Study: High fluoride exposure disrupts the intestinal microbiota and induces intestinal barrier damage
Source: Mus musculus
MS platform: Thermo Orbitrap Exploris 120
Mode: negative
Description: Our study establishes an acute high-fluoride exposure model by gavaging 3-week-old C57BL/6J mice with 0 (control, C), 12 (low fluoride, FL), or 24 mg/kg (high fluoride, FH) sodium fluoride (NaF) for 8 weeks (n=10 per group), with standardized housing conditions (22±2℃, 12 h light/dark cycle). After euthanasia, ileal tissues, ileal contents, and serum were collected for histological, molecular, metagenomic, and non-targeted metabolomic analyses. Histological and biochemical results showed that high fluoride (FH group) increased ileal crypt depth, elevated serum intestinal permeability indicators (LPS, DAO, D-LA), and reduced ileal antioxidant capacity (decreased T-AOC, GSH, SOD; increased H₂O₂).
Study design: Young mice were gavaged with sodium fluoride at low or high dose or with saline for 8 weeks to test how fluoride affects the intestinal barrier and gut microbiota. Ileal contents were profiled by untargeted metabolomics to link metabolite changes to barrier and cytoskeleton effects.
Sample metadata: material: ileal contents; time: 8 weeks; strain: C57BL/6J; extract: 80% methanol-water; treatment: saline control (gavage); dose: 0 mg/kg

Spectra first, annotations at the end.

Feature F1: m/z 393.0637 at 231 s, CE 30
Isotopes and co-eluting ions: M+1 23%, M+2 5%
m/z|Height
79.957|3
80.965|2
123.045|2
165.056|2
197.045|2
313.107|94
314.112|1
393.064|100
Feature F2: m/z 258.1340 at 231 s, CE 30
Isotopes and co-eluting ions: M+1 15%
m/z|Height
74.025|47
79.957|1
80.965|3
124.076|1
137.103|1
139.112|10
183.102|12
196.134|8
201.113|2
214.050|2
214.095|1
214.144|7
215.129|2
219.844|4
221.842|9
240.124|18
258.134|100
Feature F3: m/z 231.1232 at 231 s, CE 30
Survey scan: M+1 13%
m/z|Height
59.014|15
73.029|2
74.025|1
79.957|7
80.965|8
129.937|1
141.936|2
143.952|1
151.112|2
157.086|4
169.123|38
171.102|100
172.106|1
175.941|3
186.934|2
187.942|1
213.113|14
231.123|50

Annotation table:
F1 (393.0637): Ion C18H17O8S-, likely [M-H]- of C18H18O8S; structure open.
Peak assignments: 393.064: C18H17O8S- (precursor); 313.107: C18H17O5- (loss of SO3)
F2 (258.1340): Composition C12H20NO5-; not identified further. Class: Carboxylic acids and derivatives.
Peak assignments: 258.134: C12H20NO5- (precursor); 240.124: C12H18NO4- (loss of H2O); 215.129: C11H19O4- (loss of HNCO); 214.144: C11H20NO3- (loss of CO2); 201.113: C10H17O4- (loss of C2H3NO); 196.134: C11H18NO2- (loss of CH2O3); 183.102: C10H15O3- (loss of C2H5NO2); 139.112: C9H15O- (loss of C3H5NO4); 74.025: C2H4NO2- (loss of C10H16O3)
F3 (231.1232): Composition C11H19O5-; not identified further. Class: Hydroxy acids and derivatives.
Peak assignments: 231.123: C11H19O5- (precursor); 213.113: C11H17O4- (loss of H2O); 171.102: C9H15O3- (loss of C2H4O2); 169.123: C10H17O2- (loss of CH2O3); 59.014: C2H3O2- (loss of C9H16O3)
